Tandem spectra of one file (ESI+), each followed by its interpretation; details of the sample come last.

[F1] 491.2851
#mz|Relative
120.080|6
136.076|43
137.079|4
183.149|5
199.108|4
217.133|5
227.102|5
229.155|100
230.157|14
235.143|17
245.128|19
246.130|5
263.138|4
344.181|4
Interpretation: Likely formula C25H38N4O6 ([M+H]+, ion C25H39N4O6+). Likely class: Carboxylic acids and derivatives. Estimated probability 0.97. Eluted at 195 s.
Structure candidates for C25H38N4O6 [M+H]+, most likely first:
  tyrosyl-l-valyl-l-prolyl-l-leucine, CC(C)CC(NC(=O)C1CCCN1C(=O)C(NC(=O)C(N)Cc1ccc(O)cc1)C(C)C)C(=O)O, p=0.36
  CCC(C)C(NC(=O)C1CCCN1C(=O)C(NC(=O)C(N)Cc1ccc(O)cc1)C(C)C)C(=O)O (in silico), p=0.10
  something else, p=0.54
Fragment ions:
  120.080 C8H10N+
  136.076 C8H10NO+
  183.149 C10H19N2O+
  217.133 C13H17N2O+
  227.102 C10H15N2O4+
  229.155 C11H21N2O3+
  235.143 C13H19N2O2+
  245.128 C14H17N2O2+

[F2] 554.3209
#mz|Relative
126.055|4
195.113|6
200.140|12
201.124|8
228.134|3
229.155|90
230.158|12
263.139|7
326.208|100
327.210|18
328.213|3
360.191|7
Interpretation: Likely formula C26H43N5O8 ([M+H]+, ion C26H44N5O8+). Likely class: Polypeptides. Estimated probability 0.92. Eluted at 209 s.
Structure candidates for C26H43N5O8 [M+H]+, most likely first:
  CCC(C)C(NC(=O)C1CCCN1C(=O)C1CCCN1C(=O)C(NC(=O)C(N)CC(=O)O)C(C)CC)C(=O)O (in silico), p=0.08
  CCC(C)C(NC(=O)C(N)CC(=O)O)C(=O)N1CCCC1C(=O)N1CCCC1C(=O)NC(CC(C)C)C(=O)O (in silico), p=0.03
  something else, p=0.89
Fragment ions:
  195.113 C10H15N2O2+
  200.140 C9H18N3O2+
  201.124 C9H17N2O3+
  229.155 C11H21N2O3+
  263.139 C14H19N2O3+

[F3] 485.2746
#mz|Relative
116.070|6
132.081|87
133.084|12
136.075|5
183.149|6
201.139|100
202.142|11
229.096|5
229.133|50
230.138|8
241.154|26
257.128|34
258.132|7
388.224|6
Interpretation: Likely formula C26H36N4O5 ([M+H]+, ion C26H37N4O5+). Likely class: Carboxylic acids and derivatives. Estimated probability 0.91. Eluted at 234 s.
Fragment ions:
  116.070 C5H10NO2+
  132.081 C9H10N+
  136.075 C8H10NO+
  183.149 C10H19N2O+
  201.139 C13H17N2+
  229.096 C13H13N2O2+
  229.133 C14H17N2O+
  241.154 C12H21N2O3+
  257.128 C15H17N2O2+
  388.224 C21H30N3O4+ loss of C5H7NO

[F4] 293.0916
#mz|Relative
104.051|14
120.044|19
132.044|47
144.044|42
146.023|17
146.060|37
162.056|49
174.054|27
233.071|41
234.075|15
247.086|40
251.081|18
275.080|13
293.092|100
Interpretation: Likely formula C17H12N2O3 ([M+H]+, ion C17H13N2O3+). Estimated probability 0.88. Eluted at 248 s.
Structure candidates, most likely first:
  O=C1CC2(O)c3ccccc3N3C(=O)c4ccccc4N1C32 as [M+H]+, p=0.18
  2-[(2,5-dioxo-1-phenylpyrrolidin-3-yl)amino]benzoic acid, O=C(O)c1ccccc1NC1CC(=O)N(c2ccccc2)C1=O as [M+H-H2O]+, p=0.07
  3-(1,2-benzoxazol-3-yl)-1-phenylpyrrolidine-2,5-dione, O=C1CC(c2noc3ccccc23)C(=O)N1c1ccccc1 as [M+H]+, p=0.04
  something else, p=0.71
Fragment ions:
  104.051 C7H6N+
  120.044 C7H6NO+
  132.044 C8H6NO+
  144.044 C9H6NO+
  146.060 C9H8NO+
  162.056 C9H8NO2+
  174.054 C10H8NO2+
  233.071 C15H9N2O+ loss of C2H4O2
  247.086 C16H11N2O+ loss of CH2O2
  251.081 C15H11N2O2+ loss of C2H2O
  275.080 C17H11N2O2+ loss of H2O
  293.092 C17H13N2O3+ (precursor)

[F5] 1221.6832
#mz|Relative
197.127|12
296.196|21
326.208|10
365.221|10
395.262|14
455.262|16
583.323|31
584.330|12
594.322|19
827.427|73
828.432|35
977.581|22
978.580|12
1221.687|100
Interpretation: Unknown. Eluted at 252 s.

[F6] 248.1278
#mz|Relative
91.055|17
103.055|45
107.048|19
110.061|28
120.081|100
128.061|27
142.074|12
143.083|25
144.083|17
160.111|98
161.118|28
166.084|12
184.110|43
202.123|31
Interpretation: Likely formula C14H17NO3 ([M+H]+, ion C14H18NO3+). Likely class: Carboxylic acids and derivatives. Estimated probability 0.97. Eluted at 263 s.
Structure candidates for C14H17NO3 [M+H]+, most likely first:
  2-(4-oxopent-2-en-2-ylamino)-3-phenylpropanoic acid, CC(=O)C=C(C)NC(Cc1ccccc1)C(=O)O, p=0.15
  something else, p=0.85
Fragment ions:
  91.055 C7H7+
  103.055 C8H7+
  107.048 C7H7O+
  110.061 C6H8NO+
  120.081 C8H10N+
  144.083 C10H10N+
  160.111 C11H14N+ loss of C3H4O3
  202.123 C13H16NO+ loss of CH2O2

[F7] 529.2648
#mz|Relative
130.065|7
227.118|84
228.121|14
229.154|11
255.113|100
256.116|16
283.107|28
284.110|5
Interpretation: The ion is C27H37N4O7+. This ion alone may not settle the call. Estimated probability 0.93. Eluted at 266 s.
Fragment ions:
  130.065 C9H8N+
  227.118 C14H15N2O+
  229.154 C11H21N2O3+
  255.113 C15H15N2O2+
  283.107 C16H15N2O3+

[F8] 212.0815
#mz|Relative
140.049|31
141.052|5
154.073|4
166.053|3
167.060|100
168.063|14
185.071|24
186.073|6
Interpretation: Likely formula C12H9N3O ([M+H]+, ion C12H10N3O+). Estimated probability 1.00. Eluted at 272 s.
Structure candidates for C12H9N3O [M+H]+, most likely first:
  9H-Pyrido[3,4-b]indole-1-carboxamide, NC(=O)c1nccc2c1[nH]c1ccccc12, p=0.45
  9H-pyrido[3,4-b]indole-3-carboxamide, NC(=O)c1cc2c(cn1)[nH]c1ccccc12, p=0.14
  1H-indeno[1,2-b]pyrazine-2-carboxamide, NC(=O)c1cnc2c3ccccc3cc-2[nH]1, p=0.04
  something else, p=0.37
Fragment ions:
  140.049 C10H6N+ loss of C2H4N2O
  167.060 C11H7N2+ loss of CH3NO
  185.071 C11H9N2O+ loss of HCN

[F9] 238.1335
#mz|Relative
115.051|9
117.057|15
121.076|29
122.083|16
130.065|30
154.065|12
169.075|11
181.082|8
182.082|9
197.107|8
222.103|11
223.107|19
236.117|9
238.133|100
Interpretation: Likely formula C15H15N3 ([M+H]+, ion C15H16N3+). Estimated probability 0.96. Eluted at 280 s.
Fragment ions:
  121.076 C7H9N2+
  130.065 C9H8N+
  154.065 C11H8N+ loss of C4H8N2
  169.075 C11H9N2+ loss of C4H7N
  197.107 C13H13N2+ loss of C2H3N
  222.103 C14H12N3+ loss of CH4
  238.133 C15H16N3+ (precursor)

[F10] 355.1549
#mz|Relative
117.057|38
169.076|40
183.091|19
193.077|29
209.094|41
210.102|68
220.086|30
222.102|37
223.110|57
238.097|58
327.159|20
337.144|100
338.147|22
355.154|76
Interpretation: Likely formula C22H18N4O ([M+H]+, ion C22H19N4O+). Likely class: Indoles and derivatives. Estimated probability 0.91. Eluted at 297 s.
Fragment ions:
  169.076 C11H9N2+
  183.091 C12H11N2+
  193.077 C13H9N2+
  210.102 C13H12N3+
  220.086 C14H10N3+
  222.102 C14H12N3+
  238.097 C14H12N3O+
  327.159 C21H19N4+ loss of CO
  337.144 C22H17N4+ loss of H2O
  355.154 C22H19N4O+ (precursor)

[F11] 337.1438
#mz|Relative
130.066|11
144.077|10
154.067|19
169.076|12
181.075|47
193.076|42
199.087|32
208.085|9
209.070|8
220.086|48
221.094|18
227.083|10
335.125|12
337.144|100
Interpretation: Likely formula C22H16N4 ([M+H]+, ion C22H17N4+). Estimated probability 0.94. Eluted at 299 s.
Fragment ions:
  130.066 C9H8N+
  154.067 C11H8N+
  169.076 C11H9N2+
  181.075 C12H9N2+
  193.076 C13H9N2+
  208.085 C13H10N3+
  220.086 C14H10N3+
  227.083 C18H11+
  337.144 C22H17N4+ (precursor)

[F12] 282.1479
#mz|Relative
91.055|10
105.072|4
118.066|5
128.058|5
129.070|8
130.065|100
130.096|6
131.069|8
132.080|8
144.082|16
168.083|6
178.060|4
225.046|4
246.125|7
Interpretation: Likely formula C18H19NO2 ([M+H]+, ion C18H20NO2+). Likely class: Indoles and derivatives. Estimated probability 0.94. Eluted at 301 s.
Structure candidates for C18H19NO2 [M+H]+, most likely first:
  1-(1H-indol-3-yl)-4-phenylbutane-2,3-diol, OC(Cc1ccccc1)C(O)Cc1c[nH]c2ccccc12 (in silico), p=0.19
  something else, p=0.81
Fragment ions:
  91.055 C7H7+
  118.066 C8H8N+
  129.070 C10H9+
  130.065 C9H8N+
  132.080 C9H10N+
  144.082 C10H10N+
  168.083 C12H10N+

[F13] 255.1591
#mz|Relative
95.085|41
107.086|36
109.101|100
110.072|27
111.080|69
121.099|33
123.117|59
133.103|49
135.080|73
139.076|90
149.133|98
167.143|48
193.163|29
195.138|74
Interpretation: The ion is C14H23O4+. Estimated probability 0.93. Eluted at 309 s.
Fragment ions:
  95.085 C7H11+
  107.086 C8H11+
  109.101 C8H13+
  111.080 C7H11O+
  123.117 C9H15+
  133.103 C10H13+
  135.080 C9H11O+
  139.076 C8H11O2+
  149.133 C11H17+
  167.143 C11H19O+ loss of C3H4O3
  195.138 C12H19O2+ loss of C2H4O2

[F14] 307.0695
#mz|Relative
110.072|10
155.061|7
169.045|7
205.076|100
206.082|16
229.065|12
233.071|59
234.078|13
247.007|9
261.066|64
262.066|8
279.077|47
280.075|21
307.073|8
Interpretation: Likely formula C17H10N2O4 ([M+H]+, ion C17H11N2O4+). Likely class: Harmala alkaloids. Estimated probability 0.95. Eluted at 313 s.
Structure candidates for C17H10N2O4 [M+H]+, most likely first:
  O=C(O)c1cc2c([nH]c3ccccc32)c(C(=O)c2ccco2)n1 (in silico), p=0.14
  O=Cc1ccc(-c2nc(C(=O)O)cc3c2[nH]c2ccccc23)o1 (in silico), p=0.03
  something else, p=0.83
Fragment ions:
  155.061 C10H7N2+
  205.076 C14H9N2+
  233.071 C15H9N2O+ loss of C2H2O3
  261.066 C16H9N2O2+ loss of CH2O2
  279.077 C16H11N2O3+ loss of CO
  307.073 C17H11N2O4+ (precursor)

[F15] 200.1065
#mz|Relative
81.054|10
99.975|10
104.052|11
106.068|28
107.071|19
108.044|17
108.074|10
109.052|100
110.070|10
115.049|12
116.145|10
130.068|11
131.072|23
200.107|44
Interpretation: Likely formula C13H13NO ([M+H]+, ion C13H14NO+). Estimated probability 0.96. Eluted at 317 s.
Structure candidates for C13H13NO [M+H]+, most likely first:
  p-(p-Toluidino)phenol, Cc1ccc(Nc2ccc(O)cc2)cc1, p=0.41
  3-(4-methylanilino)phenol, Cc1ccc(Nc2cccc(O)c2)cc1, p=0.04
  something else, p=0.55
Fragment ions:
  108.044 C6H6NO+ loss of C7H8
  200.107 C13H14NO+ (precursor)

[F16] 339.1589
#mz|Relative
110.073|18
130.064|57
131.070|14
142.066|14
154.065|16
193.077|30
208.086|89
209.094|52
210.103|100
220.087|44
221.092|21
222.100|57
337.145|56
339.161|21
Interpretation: Likely formula C22H18N4 ([M+H]+, ion C22H19N4+). Likely class: Indoles and derivatives. Estimated probability 0.91. Eluted at 338 s.
Structure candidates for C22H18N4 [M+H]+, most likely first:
  2,5-bis(3-indolylmethyl)pyrazine, c1ccc2c(Cc3cnc(Cc4c[nH]c5ccccc45)cn3)c[nH]c2c1, p=0.16
  something else, p=0.84
Fragment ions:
  110.073 C5H8N3+
  130.064 C9H8N+
  142.066 C10H8N+
  154.065 C11H8N+
  193.077 C13H9N2+
  208.086 C13H10N3+
  210.103 C13H12N3+
  220.087 C14H10N3+
  222.100 C14H12N3+
  339.161 C22H19N4+ (precursor)

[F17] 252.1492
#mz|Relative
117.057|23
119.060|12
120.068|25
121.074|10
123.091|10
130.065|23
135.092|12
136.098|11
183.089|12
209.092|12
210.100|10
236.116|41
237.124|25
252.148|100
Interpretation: Likely formula C16H17N3 ([M+H]+, ion C16H18N3+). Estimated probability 0.81. Eluted at 338 s.
Structure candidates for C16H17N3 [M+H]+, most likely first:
  3-[(5-propan-2-ylpyrazin-2-yl)methyl]-1H-indole, CC(C)c1cnc(Cc2c[nH]c3ccccc23)cn1, p=0.15
  Besipirdine, CCCN(c1ccncc1)n1ccc2ccccc21, p=0.08
  something else, p=0.77
Fragment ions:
  119.060 C7H7N2+
  121.074 C7H9N2+
  123.091 C7H11N2+
  130.065 C9H8N+
  135.092 C8H11N2+
  236.116 C15H14N3+ loss of CH4
  252.148 C16H18N3+ (precursor)

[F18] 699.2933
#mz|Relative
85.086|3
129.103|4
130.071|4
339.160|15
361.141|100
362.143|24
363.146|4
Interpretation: Likely formula C22H18N4 ([2M+Na]+, ion C44H36N8Na+). Likely class: Indoles and derivatives. This ion alone may not settle the call. Estimated probability 0.91. Eluted at 343 s.

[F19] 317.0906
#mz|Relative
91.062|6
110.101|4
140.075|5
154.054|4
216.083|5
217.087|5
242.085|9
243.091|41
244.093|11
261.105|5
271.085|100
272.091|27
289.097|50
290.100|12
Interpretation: Likely formula C19H12N2O3 ([M+H]+, ion C19H13N2O3+). Estimated probability 0.92. Eluted at 346 s.
Structure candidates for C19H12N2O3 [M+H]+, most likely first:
  1-benzoyl-9H-pyrido[3,4-b]indole-3-carboxylic acid, O=C(O)c1cc2c([nH]c3ccccc32)c(C(=O)c2ccccc2)n1, p=0.16
  something else, p=0.84
Fragment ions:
  216.083 C16H10N+
  243.091 C17H11N2+ loss of C2H2O3
  261.105 C17H13N2O+ loss of C2O2
  271.085 C18H11N2O+ loss of CH2O2
  289.097 C18H13N2O2+ loss of CO

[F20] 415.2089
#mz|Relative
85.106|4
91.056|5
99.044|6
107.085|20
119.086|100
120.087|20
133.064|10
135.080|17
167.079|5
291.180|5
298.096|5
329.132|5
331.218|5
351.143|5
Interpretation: Best ion formula, uncertain: C24H31O6+. Estimated probability 0.59. Eluted at 351 s.
Fragment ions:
  91.056 C7H7+
  99.044 C5H7O2+
  107.085 C8H11+
  119.086 C9H11+
  133.064 C9H9O+
  135.080 C9H11O+

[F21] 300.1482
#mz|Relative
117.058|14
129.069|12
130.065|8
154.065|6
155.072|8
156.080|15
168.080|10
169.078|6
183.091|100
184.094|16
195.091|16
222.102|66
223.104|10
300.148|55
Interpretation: Likely formula C20H17N3 ([M+H]+, ion C20H18N3+). Likely class: Indoles and derivatives. Estimated probability 0.98. Eluted at 352 s.
Structure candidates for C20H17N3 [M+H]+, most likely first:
  c1ccc(Cc2cnc(Cc3c[nH]c4ccccc34)cn2)cc1 (in silico), p=0.22
  something else, p=0.78
Fragment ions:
  129.069 C10H9+
  130.065 C9H8N+
  154.065 C11H8N+
  156.080 C11H10N+
  168.080 C12H10N+
  183.091 C12H11N2+
  195.091 C13H11N2+
  222.102 C14H12N3+ loss of C6H6
  300.148 C20H18N3+ (precursor)

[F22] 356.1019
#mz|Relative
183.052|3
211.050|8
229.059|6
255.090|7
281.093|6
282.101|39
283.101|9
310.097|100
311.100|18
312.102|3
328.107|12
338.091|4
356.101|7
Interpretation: Likely formula C21H13N3O3 ([M+H]+, ion C21H14N3O3+). Estimated probability 0.98. Eluted at 357 s.
Structure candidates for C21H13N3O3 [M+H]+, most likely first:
  Pityriacitrin B, O=C(O)c1cc2c([nH]c3ccccc32)c(C(=O)c2c[nH]c3ccccc23)n1, p=0.43
  O=C(O)c1cc2c([nH]c3ccccc32)c(=O)c(-c2c[nH]c3ccccc23)n1, p=0.10
  something else, p=0.47
Fragment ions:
  211.050 C12H7N2O2+
  229.059 C12H9N2O3+
  255.090 C18H11N2+
  282.101 C19H12N3+ loss of C2H2O3
  310.097 C20H12N3O+ loss of CH2O2
  328.107 C20H14N3O2+ loss of CO
  356.101 C21H14N3O3+ (precursor)

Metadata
Source given for the study: environmental samples
Mass spectrometer: maXis
Preparation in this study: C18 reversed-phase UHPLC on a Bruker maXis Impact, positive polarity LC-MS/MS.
Setting: cave
Material: bacterial isolate
Title: Cave Bacteria Metabolic Profiling
Keywords: Cave Bacteria
